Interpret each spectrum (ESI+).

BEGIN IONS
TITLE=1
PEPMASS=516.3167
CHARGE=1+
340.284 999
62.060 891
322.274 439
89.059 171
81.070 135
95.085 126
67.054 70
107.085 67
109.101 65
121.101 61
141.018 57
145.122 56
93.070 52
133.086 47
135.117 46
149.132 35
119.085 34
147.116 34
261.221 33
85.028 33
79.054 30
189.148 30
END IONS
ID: The ion is C26H46NO9+. Estimated probability 0.97. Observed at 8.4 min. Energy setting: 35.
Peak formulas, by exact mass: 62.060 C2H8NO+ | 67.054 C5H7+ | 81.070 C6H9+ | 89.059 C4H9O2+ | 93.070 C7H9+ | 95.085 C7H11+ | 107.085 C8H11+ | 109.101 C8H13+ | 121.101 C9H13+ | 133.086 C6H13O3+ | 135.117 C10H15+ | 141.018 C6H5O4+ | 145.122 C8H17O2+ | 322.274 C20H36NO2+ | 340.284 C20H38NO3+

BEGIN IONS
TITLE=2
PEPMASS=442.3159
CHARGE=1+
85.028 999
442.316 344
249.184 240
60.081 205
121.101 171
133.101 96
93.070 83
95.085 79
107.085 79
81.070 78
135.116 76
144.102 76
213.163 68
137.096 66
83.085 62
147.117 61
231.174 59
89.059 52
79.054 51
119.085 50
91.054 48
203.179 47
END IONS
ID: [M+H]+ of CAR 17:2;O2, C24H43NO6 (rule-based lipid annotation). Observed at 8.5 min. Energy setting: 35.
Peak formulas, by exact mass: 60.081 C3H10N+ | 79.054 C6H7+ | 81.070 C6H9+ | 83.085 C6H11+ | 85.028 C4H5O2+ | 91.054 C7H7+ | 93.070 C7H9+ | 95.085 C7H11+ | 107.085 C8H11+ | 119.085 C9H11+ | 121.101 C9H13+ | 133.101 C10H13+ | 135.116 C10H15+ | 137.096 C9H13O+ | 144.102 C7H14NO2+ | 147.117 C11H15+ | 203.179 C15H23+ | 213.163 C16H21+ | 231.174 C16H23O+ | 249.184 C16H25O2+ | 442.316 precursor

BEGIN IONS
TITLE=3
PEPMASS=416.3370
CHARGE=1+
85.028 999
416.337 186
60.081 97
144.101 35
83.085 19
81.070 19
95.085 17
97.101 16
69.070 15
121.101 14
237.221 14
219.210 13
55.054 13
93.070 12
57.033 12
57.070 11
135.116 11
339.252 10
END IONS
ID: Lipid: CAR 16:0;O (C23H45NO5, [M+H]+). Observed at 8.5 min. Energy setting: 35.
Peak formulas, by exact mass: 60.081 C3H10N+ | 85.028 C4H5O2+ | 416.337 precursor

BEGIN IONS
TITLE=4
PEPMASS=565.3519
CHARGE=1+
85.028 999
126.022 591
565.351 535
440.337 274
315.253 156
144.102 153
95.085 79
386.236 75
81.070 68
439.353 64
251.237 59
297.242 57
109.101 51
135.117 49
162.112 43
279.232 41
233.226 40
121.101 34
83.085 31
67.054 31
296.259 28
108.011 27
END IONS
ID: Ion C27H53N2O8S+, likely [M+H]+ of C27H52N2O8S; structure open. Estimated probability 0.92. Observed at 8.5 min. Energy setting: 35.
Peak formulas, by exact mass: 81.070 C6H9+ | 85.028 C4H5O2+ | 95.085 C7H11+ | 109.101 C8H13+ | 126.022 C2H8NO3S+ | 135.117 C10H15+ | 144.102 C7H14NO2+ | 162.112 C7H16NO3+ | 233.226 C17H29+ | 251.237 C17H31O+ | 279.232 C18H31O2+ | 297.242 C18H33O3+ | 315.253 C18H35O4+ | 386.236 C20H36NO4S+ | 439.353 C25H47N2O4+ | 440.337 C25H46NO5+ | 565.351 precursor
Candidates for C27H52N2O8S [M+H]+, with the chance of each: C[N+](C)(C)CC(CC(=O)[O-])OC(=O)CCCCCCCCCCCCCCCCC(=O)NCCS(=O)(=O)O (in silico): 0.22 | not listed: 0.78

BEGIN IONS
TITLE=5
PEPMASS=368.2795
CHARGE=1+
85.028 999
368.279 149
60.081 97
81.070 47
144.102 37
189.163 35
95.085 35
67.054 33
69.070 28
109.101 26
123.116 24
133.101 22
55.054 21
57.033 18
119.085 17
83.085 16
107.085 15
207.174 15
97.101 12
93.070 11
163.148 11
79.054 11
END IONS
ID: The ion is C21H38NO4+. Likely class: Fatty Acyls. Estimated probability 1.00. Observed at 8.5 min. Energy setting: 35.
Peak formulas, by exact mass: 60.081 C3H10N+ | 81.070 C6H9+ | 85.028 C4H5O2+ | 368.279 precursor

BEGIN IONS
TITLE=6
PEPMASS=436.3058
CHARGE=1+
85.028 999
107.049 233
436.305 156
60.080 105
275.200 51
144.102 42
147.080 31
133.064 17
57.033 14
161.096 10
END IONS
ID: Level 3: CAR 18:4;O | C25H41NO5 | [M+H]+. Observed at 8.5 min. Energy setting: 35.
Peak formulas, by exact mass: 60.080 C3H10N+ | 85.028 C4H5O2+ | 107.049 C7H7O+ | 144.102 C7H14NO2+ | 275.200 C18H27O2+ | 436.305 precursor

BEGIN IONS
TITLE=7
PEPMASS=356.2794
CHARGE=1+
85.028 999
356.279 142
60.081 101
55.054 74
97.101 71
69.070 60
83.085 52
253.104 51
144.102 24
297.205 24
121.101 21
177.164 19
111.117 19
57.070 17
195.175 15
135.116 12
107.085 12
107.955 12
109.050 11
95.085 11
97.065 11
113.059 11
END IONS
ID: CAR 13:1, C20H37NO4, [M+H]+; acylcarnitine by its class-specific fragments. Observed at 8.5 min. Energy setting: 35.
Peak formulas, by exact mass: 55.054 C4H7+ | 60.081 C3H10N+ | 69.070 C5H9+ | 83.085 C6H11+ | 85.028 C4H5O2+ | 97.101 C7H13+ | 356.279 precursor

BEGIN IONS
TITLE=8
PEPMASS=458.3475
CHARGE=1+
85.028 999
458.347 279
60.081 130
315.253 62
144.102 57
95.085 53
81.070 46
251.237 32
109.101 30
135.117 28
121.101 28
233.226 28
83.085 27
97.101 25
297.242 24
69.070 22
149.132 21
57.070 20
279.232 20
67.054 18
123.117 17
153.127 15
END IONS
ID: Fragments are those of a acylcarnitine. Mass fits CAR 18:1;O2, C25H47NO6, as [M+H]+. Observed at 8.5 min. Energy setting: 35.
Peak formulas, by exact mass: 60.081 C3H10N+ | 81.070 C6H9+ | 85.028 C4H5O2+ | 95.085 C7H11+ | 144.102 C7H14NO2+ | 315.253 C18H35O4+ | 458.347 precursor

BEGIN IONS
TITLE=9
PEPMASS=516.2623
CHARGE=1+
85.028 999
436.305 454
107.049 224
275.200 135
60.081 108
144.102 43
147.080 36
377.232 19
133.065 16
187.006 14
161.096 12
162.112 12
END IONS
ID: Ion C25H42NO8S+, likely [M+H]+ of C25H41NO8S; structure open. Estimated probability 0.96. Observed at 8.5 min. Energy setting: 35.
Peak formulas, by exact mass: 60.081 C3H10N+ | 85.028 C4H5O2+ | 107.049 C7H7O+ | 144.102 C7H14NO2+ | 275.200 C18H27O2+ | 436.305 C25H42NO5+
Candidates for C25H41NO8S [M+H]+, with the chance of each: C[N+](C)(C)CC(CC(=O)[O-])OC(=O)CCCCCCCCCCCc1cccc(OS(=O)(=O)O)c1 (in silico): 0.12 | C[N+](C)(C)CC(CC(=O)[O-])OC(=O)CCCCCCCCCCCc1ccc(OS(=O)(=O)O)cc1 (in silico): 0.09 | not listed: 0.79

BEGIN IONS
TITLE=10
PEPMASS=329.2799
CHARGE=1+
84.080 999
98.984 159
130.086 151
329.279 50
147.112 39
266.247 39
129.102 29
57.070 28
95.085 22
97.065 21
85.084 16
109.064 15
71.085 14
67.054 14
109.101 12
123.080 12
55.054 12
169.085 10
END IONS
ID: [M+H]+ of Lauroyl Lysine (C18H36N2O3); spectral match. CCCCCCCCCCCC(=O)NCCCCC(N)C(=O)O Alternative with the same formula: Lys-C12:0. Observed at 8.6 min. Energy setting: 35.
Peak formulas, by exact mass: 57.070 C4H9+ | 71.085 C5H11+ | 84.080 C5H10N+ | 95.085 C7H11+ | 109.101 C8H13+ | 129.102 C6H13N2O+ | 130.086 C6H12NO2+ | 147.112 C6H15N2O2+ | 329.279 precursor

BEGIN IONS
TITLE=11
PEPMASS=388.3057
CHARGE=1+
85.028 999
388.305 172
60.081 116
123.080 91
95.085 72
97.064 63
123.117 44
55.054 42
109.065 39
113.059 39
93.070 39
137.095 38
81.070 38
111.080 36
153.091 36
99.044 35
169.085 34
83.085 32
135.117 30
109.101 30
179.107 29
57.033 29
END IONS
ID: [M+H]+ of CAR 14:0;O, C21H41NO5 (rule-based lipid annotation). Observed at 8.6 min. Energy setting: 35.
Peak formulas, by exact mass: 55.054 C4H7+ | 60.081 C3H10N+ | 85.028 C4H5O2+ | 95.085 C7H11+ | 97.064 C6H9O+ | 123.080 C8H11O+ | 123.117 C9H15+ | 388.305 precursor

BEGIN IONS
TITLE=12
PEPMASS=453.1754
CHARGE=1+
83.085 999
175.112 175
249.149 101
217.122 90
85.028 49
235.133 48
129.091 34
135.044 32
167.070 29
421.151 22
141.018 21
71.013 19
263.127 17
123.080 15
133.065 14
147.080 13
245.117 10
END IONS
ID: The ion is C22H29O10+. Likely class: Benzene and substituted derivatives. Estimated probability 0.92. Observed at 8.6 min. Energy setting: 35.
Peak formulas, by exact mass: 83.085 C6H11+ | 85.028 C4H5O2+ | 175.112 C12H15O+ | 217.122 C14H17O2+ | 235.133 C14H19O3+ | 249.149 C15H21O3+

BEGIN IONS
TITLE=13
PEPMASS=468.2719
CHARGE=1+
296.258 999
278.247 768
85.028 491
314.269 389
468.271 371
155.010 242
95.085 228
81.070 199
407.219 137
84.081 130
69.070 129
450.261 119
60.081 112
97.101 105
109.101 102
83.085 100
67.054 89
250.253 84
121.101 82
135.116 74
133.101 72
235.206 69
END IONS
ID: Best formula C21H42NO8P as [M+H]+; not identified further. Observed at 8.6 min. Energy setting: 35.
Peak formulas, by exact mass: 60.081 C3H10N+ | 67.054 C5H7+ | 69.070 C5H9+ | 81.070 C6H9+ | 83.085 C6H11+ | 84.081 C5H10N+ | 85.028 C4H5O2+ | 95.085 C7H11+ | 97.101 C7H13+ | 109.101 C8H13+ | 121.101 C9H13+ | 133.101 C10H13+ | 135.116 C10H15+ | 155.010 C3H8O5P+ | 235.206 C16H27O+ | 250.253 C17H32N+ | 278.247 C18H32NO+ | 296.258 C18H34NO2+ | 314.269 C18H36NO3+ | 407.219 C19H36O7P+ | 450.261 C21H41NO7P+ | 468.271 precursor

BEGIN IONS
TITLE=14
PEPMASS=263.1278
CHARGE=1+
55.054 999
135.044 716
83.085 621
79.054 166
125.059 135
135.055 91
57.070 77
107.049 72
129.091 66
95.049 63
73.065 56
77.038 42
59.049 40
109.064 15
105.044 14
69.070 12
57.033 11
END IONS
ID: The ion is C15H19O4+. Estimated probability 1.00. Observed at 8.6 min. Energy setting: 35.
Peak formulas, by exact mass: 55.054 C4H7+ | 57.070 C4H9+ | 73.065 C4H9O+ | 77.038 C6H5+ | 79.054 C6H7+ | 83.085 C6H11+ | 95.049 C6H7O+ | 107.049 C7H7O+ | 125.059 C7H9O2+ | 129.091 C7H13O2+ | 135.044 C8H7O2+

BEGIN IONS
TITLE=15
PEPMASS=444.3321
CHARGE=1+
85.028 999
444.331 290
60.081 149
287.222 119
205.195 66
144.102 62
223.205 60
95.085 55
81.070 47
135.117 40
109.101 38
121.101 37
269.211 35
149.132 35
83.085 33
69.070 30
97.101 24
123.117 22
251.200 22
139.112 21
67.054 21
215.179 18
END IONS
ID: Fragments are those of a acylcarnitine. Mass fits CAR 17:1;O2, C24H45NO6, as [M+H]+. The places of the oxygens and of any double bond are not determined. Observed at 8.7 min. Energy setting: 35.
Peak formulas, by exact mass: 60.081 C3H10N+ | 81.070 C6H9+ | 85.028 C4H5O2+ | 95.085 C7H11+ | 135.117 C10H15+ | 144.102 C7H14NO2+ | 205.195 C15H25+ | 223.205 C15H27O+ | 287.222 C16H31O4+ | 444.331 precursor

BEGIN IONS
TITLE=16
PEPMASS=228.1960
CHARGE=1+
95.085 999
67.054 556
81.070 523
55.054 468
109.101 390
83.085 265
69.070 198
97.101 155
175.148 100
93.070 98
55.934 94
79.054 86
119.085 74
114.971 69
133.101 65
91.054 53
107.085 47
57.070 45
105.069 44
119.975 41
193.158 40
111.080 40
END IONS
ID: The ion is C13H26NO2+. Estimated probability 1.00. Observed at 8.7 min. Energy setting: 35.
Peak formulas, by exact mass: 55.054 C4H7+ | 57.070 C4H9+ | 67.054 C5H7+ | 69.070 C5H9+ | 79.054 C6H7+ | 81.070 C6H9+ | 83.085 C6H11+ | 91.054 C7H7+ | 93.070 C7H9+ | 95.085 C7H11+ | 97.101 C7H13+ | 105.069 C8H9+ | 107.085 C8H11+ | 109.101 C8H13+ | 119.085 C9H11+ | 133.101 C10H13+ | 175.148 C13H19+

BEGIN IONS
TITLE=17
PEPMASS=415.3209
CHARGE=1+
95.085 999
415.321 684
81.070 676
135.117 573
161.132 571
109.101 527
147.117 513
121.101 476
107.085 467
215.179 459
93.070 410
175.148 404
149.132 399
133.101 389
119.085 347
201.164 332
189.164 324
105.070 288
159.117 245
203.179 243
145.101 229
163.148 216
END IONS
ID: The ion is C27H43O3+. Estimated probability 1.00. Observed at 8.7 min. Energy setting: 35.
Peak formulas, by exact mass: 81.070 C6H9+ | 93.070 C7H9+ | 95.085 C7H11+ | 105.070 C8H9+ | 107.085 C8H11+ | 109.101 C8H13+ | 119.085 C9H11+ | 121.101 C9H13+ | 133.101 C10H13+ | 135.117 C10H15+ | 145.101 C11H13+ | 147.117 C11H15+ | 149.132 C11H17+ | 159.117 C12H15+ | 161.132 C12H17+ | 163.148 C12H19+ | 175.148 C13H19+ | 189.164 C14H21+ | 201.164 C15H21+ | 203.179 C15H23+ | 215.179 C16H23+ | 415.321 precursor

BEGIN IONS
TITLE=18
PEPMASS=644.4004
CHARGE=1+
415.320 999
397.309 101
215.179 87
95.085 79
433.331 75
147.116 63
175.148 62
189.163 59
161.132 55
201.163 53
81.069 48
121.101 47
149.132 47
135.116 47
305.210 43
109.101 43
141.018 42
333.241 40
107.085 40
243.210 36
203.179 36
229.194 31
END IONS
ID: Ion C33H58NO11+, likely [M+NH4]+ of C33H54O11; structure open. Estimated probability 0.93. Observed at 8.7 min. Energy setting: 35.
Peak formulas, by exact mass: 81.069 C6H9+ | 95.085 C7H11+ | 109.101 C8H13+ | 121.101 C9H13+ | 135.116 C10H15+ | 141.018 C6H5O4+ | 147.116 C11H15+ | 149.132 C11H17+ | 161.132 C12H17+ | 175.148 C13H19+ | 189.163 C14H21+ | 201.163 C15H21+ | 215.179 C16H23+ | 305.210 C19H29O3+ | 333.241 C21H33O3+ | 415.320 C27H43O3+ | 433.331 C27H45O4+

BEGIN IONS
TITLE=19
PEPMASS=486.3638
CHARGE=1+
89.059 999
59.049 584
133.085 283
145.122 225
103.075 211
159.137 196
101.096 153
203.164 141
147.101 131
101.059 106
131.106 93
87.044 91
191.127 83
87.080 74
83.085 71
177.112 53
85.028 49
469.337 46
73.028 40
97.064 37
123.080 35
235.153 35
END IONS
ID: Ion C23H52NO9+, likely [M+NH4]+ of C23H48O9; structure open. Likely class: Organooxygen compounds. Estimated probability 0.96. Observed at 8.7 min. Energy setting: 35.
Peak formulas, by exact mass: 59.049 C3H7O+ | 83.085 C6H11+ | 85.028 C4H5O2+ | 87.044 C4H7O2+ | 87.080 C5H11O+ | 89.059 C4H9O2+ | 101.059 C5H9O2+ | 101.096 C6H13O+ | 103.075 C5H11O2+ | 131.106 C7H15O2+ | 133.085 C6H13O3+ | 145.122 C8H17O2+ | 147.101 C7H15O3+ | 159.137 C9H19O2+ | 177.112 C8H17O4+ | 191.127 C9H19O4+ | 203.164 C11H23O3+

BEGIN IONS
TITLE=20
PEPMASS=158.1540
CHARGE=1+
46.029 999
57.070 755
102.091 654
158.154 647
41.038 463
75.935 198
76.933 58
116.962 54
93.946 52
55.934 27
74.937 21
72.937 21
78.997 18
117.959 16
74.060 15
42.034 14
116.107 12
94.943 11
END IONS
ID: Ion C9H20NO+, likely [M+H]+ of C9H19NO; structure open. Estimated probability 0.98. Observed at 8.7 min. Energy setting: 35.
Peak formulas, by exact mass: 41.038 C3H5+ | 46.029 CH4NO+ | 57.070 C4H9+ | 102.091 C5H12NO+ | 158.154 precursor

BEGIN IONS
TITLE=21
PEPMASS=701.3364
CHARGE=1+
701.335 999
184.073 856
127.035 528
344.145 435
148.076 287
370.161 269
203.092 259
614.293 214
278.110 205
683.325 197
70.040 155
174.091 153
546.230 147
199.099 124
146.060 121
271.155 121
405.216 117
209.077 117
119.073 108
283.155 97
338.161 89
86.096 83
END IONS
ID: [M+H]+ of C37H42F2N8O4. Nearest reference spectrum Posaconazole, N1(c2ccc(OCC3COC(Cn4cncn4)(c4ccc(F)cc4F)C3)cc2)CCN(c2ccc(-n3cnn(C(CC)C(C)O)c3=O)cc2)CC1; the fit is partial, so an isomer is as likely. Observed at 8.7 min. Energy setting: 35.
Peak formulas, by exact mass: 278.110 C14H14F2N3O+ | 701.335 precursor

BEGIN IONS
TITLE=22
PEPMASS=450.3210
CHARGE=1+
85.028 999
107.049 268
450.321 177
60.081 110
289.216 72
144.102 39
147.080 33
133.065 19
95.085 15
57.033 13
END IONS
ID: acylcarnitine; CAR 19:4;O; C26H43NO5; [M+H]+. Observed at 8.8 min. Energy setting: 35.
Peak formulas, by exact mass: 60.081 C3H10N+ | 85.028 C4H5O2+ | 107.049 C7H7O+ | 289.216 C19H29O2+ | 450.321 precursor

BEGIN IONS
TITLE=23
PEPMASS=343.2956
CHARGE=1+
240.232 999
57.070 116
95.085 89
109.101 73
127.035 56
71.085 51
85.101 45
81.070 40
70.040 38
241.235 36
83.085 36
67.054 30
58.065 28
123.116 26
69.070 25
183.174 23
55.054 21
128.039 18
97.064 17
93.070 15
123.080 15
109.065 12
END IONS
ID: C19H38N2O3, seen as [M+H]+. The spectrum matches Lauramidopropyl betaine, CCCCCCCCCCCC(=O)NCCC[N+](C)(C)CC(=O)[O-] (MSI level 2). Chain isomers are possible. Observed at 8.8 min. Energy setting: 35.
Peak formulas, by exact mass: 57.070 C4H9+ | 58.065 C3H8N+ | 67.054 C5H7+ | 71.085 C5H11+ | 81.070 C6H9+ | 83.085 C6H11+ | 85.101 C6H13+ | 95.085 C7H11+ | 109.101 C8H13+ | 183.174 C12H23O+ | 240.232 C15H30NO+

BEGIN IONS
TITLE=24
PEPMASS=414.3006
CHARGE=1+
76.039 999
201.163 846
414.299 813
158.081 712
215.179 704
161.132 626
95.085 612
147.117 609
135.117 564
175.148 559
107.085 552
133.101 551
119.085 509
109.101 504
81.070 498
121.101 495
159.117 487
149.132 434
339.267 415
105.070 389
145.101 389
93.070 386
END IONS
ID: The ion is C26H40NO3+. May be an in-source fragment. Estimated probability 1.00. Observed at 8.8 min. Energy setting: 35.
Peak formulas, by exact mass: 76.039 C2H6NO2+ | 81.070 C6H9+ | 93.070 C7H9+ | 95.085 C7H11+ | 105.070 C8H9+ | 107.085 C8H11+ | 109.101 C8H13+ | 119.085 C9H11+ | 121.101 C9H13+ | 133.101 C10H13+ | 135.117 C10H15+ | 145.101 C11H13+ | 147.117 C11H15+ | 149.132 C11H17+ | 158.081 C7H12NO3+ | 159.117 C12H15+ | 161.132 C12H17+ | 175.148 C13H19+ | 201.163 C15H21+ | 215.179 C16H23+ | 339.267 C24H35O+ | 414.299 precursor

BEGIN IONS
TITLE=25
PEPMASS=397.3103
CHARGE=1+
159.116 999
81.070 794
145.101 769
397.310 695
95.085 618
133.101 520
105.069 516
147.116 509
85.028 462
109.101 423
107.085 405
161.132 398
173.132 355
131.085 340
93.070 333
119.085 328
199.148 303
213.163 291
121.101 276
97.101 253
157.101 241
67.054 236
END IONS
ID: The ion is C27H41O2+. Estimated probability 1.00. Observed at 8.8 min. Energy setting: 35.
Peak formulas, by exact mass: 67.054 C5H7+ | 81.070 C6H9+ | 85.028 C4H5O2+ | 93.070 C7H9+ | 95.085 C7H11+ | 97.101 C7H13+ | 105.069 C8H9+ | 107.085 C8H11+ | 109.101 C8H13+ | 119.085 C9H11+ | 121.101 C9H13+ | 131.085 C10H11+ | 133.101 C10H13+ | 145.101 C11H13+ | 147.116 C11H15+ | 157.101 C12H13+ | 159.116 C12H15+ | 161.132 C12H17+ | 173.132 C13H17+ | 199.148 C15H19+ | 213.163 C16H21+ | 397.310 precursor

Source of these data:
Source: Homo sapiens
Acquired on: Thermo Orbitrap Fusion Lumos Tribrid
Study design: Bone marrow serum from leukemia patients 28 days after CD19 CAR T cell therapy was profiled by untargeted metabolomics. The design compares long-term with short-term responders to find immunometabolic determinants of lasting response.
Run details: method: reversed-phase positive; material: bone marrow serum; treatment: CD19 CAR T cell therapy; time: day 28 after CAR T infusion; clinical group: leukemia, long-term responder to CD19 CAR T therapy
Dataset: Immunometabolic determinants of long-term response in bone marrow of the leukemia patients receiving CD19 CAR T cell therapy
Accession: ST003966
